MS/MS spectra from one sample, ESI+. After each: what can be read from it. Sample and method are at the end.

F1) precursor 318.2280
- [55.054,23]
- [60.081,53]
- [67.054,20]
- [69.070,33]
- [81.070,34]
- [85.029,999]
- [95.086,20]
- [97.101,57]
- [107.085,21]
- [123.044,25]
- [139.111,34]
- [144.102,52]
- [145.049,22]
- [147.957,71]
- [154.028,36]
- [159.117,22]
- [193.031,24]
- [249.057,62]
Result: acylcarnitine; CAR 9:0;O; C16H31NO5; [M+H]+. Collision energy 40.
Peaks: 60.081 C3H10N+; 85.029 C4H5O2+; 97.101 C7H13+; 144.102 C7H14NO2+ (loss of C9H18O3)

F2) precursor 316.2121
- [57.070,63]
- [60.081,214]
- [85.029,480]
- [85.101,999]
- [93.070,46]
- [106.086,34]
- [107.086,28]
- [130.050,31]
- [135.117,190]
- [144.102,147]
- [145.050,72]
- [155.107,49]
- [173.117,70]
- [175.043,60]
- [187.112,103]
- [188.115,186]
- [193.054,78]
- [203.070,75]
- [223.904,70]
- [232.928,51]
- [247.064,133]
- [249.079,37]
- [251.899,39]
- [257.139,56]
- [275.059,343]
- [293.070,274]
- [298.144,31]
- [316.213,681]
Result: Level 3: CAR 9:1;O | C16H29NO5 | [M+H]+. Collision energy 30.
Peaks: 57.070 C4H9+; 60.081 C3H10N+; 85.029 C4H5O2+; 85.101 C6H13+; 93.070 C7H9+; 135.117 C10H15+ (loss of C6H15NO5); 144.102 C7H14NO2+ (loss of C9H16O3); 145.050 C6H9O4+ (loss of C10H21NO); 155.107 C9H15O2+ (loss of C7H15NO3); 173.117 C9H17O3+ (loss of C7H13NO2); 187.112 C13H15O+ (loss of C3H15NO4); 257.139 C13H21O5+ (loss of C3H9N); 316.213 precursor

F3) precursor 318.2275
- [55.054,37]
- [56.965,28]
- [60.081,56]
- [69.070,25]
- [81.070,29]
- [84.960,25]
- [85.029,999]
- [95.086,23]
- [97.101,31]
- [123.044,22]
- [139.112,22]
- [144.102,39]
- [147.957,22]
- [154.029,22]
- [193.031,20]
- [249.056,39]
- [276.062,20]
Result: acylcarnitine; CAR 9:0;O; C16H31NO5; [M+H]+. Collision energy 40.
Peaks: 60.081 C3H10N+; 85.029 C4H5O2+

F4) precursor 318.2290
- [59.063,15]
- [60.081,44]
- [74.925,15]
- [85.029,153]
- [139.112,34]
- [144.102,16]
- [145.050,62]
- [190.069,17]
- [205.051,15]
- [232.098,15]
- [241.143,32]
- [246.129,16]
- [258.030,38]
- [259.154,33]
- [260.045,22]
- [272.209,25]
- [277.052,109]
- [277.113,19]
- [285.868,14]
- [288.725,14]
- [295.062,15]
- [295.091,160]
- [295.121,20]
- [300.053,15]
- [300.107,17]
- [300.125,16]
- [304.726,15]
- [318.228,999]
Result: acylcarnitine; CAR 9:0;O; C16H31NO5; [M+H]+. Collision energy 20.
Peaks: 60.081 C3H10N+; 85.029 C4H5O2+; 139.112 C9H15O+ (loss of C7H17NO4); 144.102 C7H14NO2+ (loss of C9H18O3); 145.050 C6H9O4+ (loss of C10H23NO); 241.143 C13H21O4+ (loss of C3H11NO); 259.154 C13H23O5+ (loss of C3H9N); 318.228 precursor

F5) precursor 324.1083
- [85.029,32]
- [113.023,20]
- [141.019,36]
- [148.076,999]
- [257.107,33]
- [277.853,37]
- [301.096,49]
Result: C15H18NO7+; most likely C15H17NO7 as [M+H]+. No structure assigned. Collision energy 30.
Peaks: 148.076 C9H10NO+ (loss of C6H8O6)

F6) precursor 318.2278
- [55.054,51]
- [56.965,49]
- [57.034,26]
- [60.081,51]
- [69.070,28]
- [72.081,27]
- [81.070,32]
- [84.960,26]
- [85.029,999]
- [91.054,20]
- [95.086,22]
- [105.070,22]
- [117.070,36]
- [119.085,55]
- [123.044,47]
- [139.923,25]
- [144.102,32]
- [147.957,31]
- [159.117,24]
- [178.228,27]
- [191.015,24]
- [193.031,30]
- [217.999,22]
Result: Lipid: CAR 9:0;O (C16H31NO5, [M+H]+). Collision energy 50.
Peaks: 55.054 C4H7+; 60.081 C3H10N+; 85.029 C4H5O2+; 119.085 C9H11+ (loss of C7H21NO5); 123.044 C7H7O2+ (loss of C9H25NO3)

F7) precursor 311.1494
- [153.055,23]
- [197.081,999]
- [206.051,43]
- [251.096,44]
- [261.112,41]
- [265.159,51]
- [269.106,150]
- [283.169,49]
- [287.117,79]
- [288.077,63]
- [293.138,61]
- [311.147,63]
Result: C16H23O6+; most likely C16H22O6 as [M+H]+. No structure assigned. Collision energy 25.
Candidates for C16H22O6 [M+H]+, with the chance of each: COc1c(O)c(C)c(CC=C(C)CCC(=O)O)c(O)c1OC (0.10); COc1c(O)c(C)c2c(c1OC)OC(C)(CCC(=O)O)CC2 (0.03); something else (0.87)
Peaks: 197.081 C10H13O4+ (loss of C6H10O2); 261.112 C15H17O4+ (loss of CH6O2); 293.138 C16H21O5+ (loss of H2O); 311.147 precursor

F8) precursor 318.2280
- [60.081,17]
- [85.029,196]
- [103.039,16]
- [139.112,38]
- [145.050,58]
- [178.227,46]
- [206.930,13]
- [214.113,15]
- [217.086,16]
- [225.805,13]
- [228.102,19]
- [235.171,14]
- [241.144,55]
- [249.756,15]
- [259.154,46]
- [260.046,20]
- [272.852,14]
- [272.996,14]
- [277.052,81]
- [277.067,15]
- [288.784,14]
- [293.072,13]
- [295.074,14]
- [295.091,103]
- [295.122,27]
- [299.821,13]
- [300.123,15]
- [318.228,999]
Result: Fragments are those of a acylcarnitine. Mass fits CAR 9:0;O, C16H31NO5, as [M+H]+. Collision energy 20.
Peaks: 60.081 C3H10N+; 85.029 C4H5O2+; 103.039 C4H7O3+; 139.112 C9H15O+ (loss of C7H17NO4); 145.050 C6H9O4+ (loss of C10H23NO); 241.144 C13H21O4+ (loss of C3H11NO); 259.154 C13H23O5+ (loss of C3H9N); 318.228 precursor

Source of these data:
Source given for the study: Homo sapiens
Project: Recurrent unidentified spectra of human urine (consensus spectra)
